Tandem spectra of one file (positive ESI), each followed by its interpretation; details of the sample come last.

{"spectrum_id": "F1", "charge": "1+", "parent_mz": 321.2060, "collision_energy": 27.5, "mz": [55.0187,55.0551,57.0344,67.0551,69.0706,79.0549,81.0706,83.0499,83.0862,91.0548,93.0704,95.0858,97.1017,105.0703,107.0496,107.0859,117.0702,119.0858,125.0963,131.0855,135.0806,153.0910,159.0805,203.1277,233.1534,271.1693,289.1797,321.2058], "intensity": [0.117,0.402,0.242,0.256,0.099,0.318,0.222,0.080,0.144,0.222,0.201,0.085,0.417,0.111,0.094,0.258,0.150,0.185,0.398,0.091,0.267,0.120,0.381,0.243,0.099,0.235,1.000,0.135], "label": ["C3H3O+","C4H7+","C3H5O+","C5H7+","C5H9+","C6H7+","C6H9+","C5H7O+","C6H11+","C7H7+","C7H9+","C7H11+","C7H13+","C8H9+","C7H7O+","C8H11+","C9H9+","C9H11+","C8H13O+","C10H11+","C9H11O+","C9H13O2+","C11H11O+","C10H19O4+","C15H21O2+ (loss of C4H8O2)","C18H23O2+ (loss of CH6O2)","C18H25O3+ (loss of CH4O)","precursor"]}
Annotation: Ion C19H29O4+, likely [M+H]+ of C19H28O4; structure open. (p = 0.93).

{"spectrum_id": "F2", "charge": "1+", "parent_mz": 322.1287, "collision_energy": 27.5, "mz": [91.0548,119.0495,137.0598,141.0547,169.0497,305.1011,322.1276], "intensity": [0.154,0.094,1.000,0.084,0.078,0.037,0.055], "label": ["C7H7+","C8H7O+","C8H9O2+","C7H9O3+","C8H9O4+","","precursor"]}
Annotation: Composition C16H20NO6+; not identified further. (p = 0.98).

{"spectrum_id": "F3", "charge": "1+", "parent_mz": 322.1287, "collision_energy": 27.5, "mz": [91.0548,119.0495,137.0598,141.0547,154.0262,169.0498,305.1022,322.1310], "intensity": [0.193,0.113,1.000,0.084,0.042,0.143,0.111,0.035], "label": ["C7H7+","C8H7O+","C8H9O2+","C7H9O3+","","C8H9O4+","C16H17O6+ (loss of NH3)","precursor"]}
Annotation: Composition C16H20NO6+; not identified further. (p = 0.98).

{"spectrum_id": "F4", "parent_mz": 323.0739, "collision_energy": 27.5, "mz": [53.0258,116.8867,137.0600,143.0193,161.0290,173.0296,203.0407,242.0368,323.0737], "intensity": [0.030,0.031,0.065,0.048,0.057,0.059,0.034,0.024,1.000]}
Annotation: Unassigned.

{"spectrum_id": "F5", "charge": "1+", "parent_mz": 323.1279, "collision_energy": 27.5, "mz": [91.0548,105.0340,115.0544,117.0703,129.0701,143.0495,157.0650,175.0755,178.0778,185.0600,189.0543,193.1012,202.0776,205.0496,217.0841,217.1040,221.0962,223.0602,245.0981,249.0909,253.1226,263.1055,265.0860,272.0835,273.0913,281.1171,295.1331,323.1277], "intensity": [0.313,0.342,0.179,0.098,0.204,0.108,0.308,0.140,0.087,0.225,0.115,0.086,0.151,0.098,0.135,0.119,0.119,0.184,0.199,0.159,0.271,0.121,0.086,0.098,0.650,0.634,0.367,1.000], "label": ["C7H7+","C7H5O+","C9H7+","C9H9+","C10H9+","C10H7O+","C11H9O+","C11H11O2+","C14H10+•","C12H9O2+","C11H9O3+","C15H13+","C16H10+•","C11H9O4+","","","C16H13O+","","","C17H13O2+ (loss of C3H6O2)","C17H17O2+ (loss of C3H2O2)","","C17H13O3+ (loss of C3H6O)","C19H12O2+•","C19H13O2+ (loss of CH6O2)","C18H17O3+ (loss of C2H2O)","C19H19O3+ (loss of CO)","precursor"]}
Annotation: Composition C20H19O4+; not identified further. (p = 0.98).

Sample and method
Source given for the study: Musa balbisiana
MS platform: Q Exactive
Data set: Reference metabolome of Musa balbisiana, several tissues, redundant spectra removed
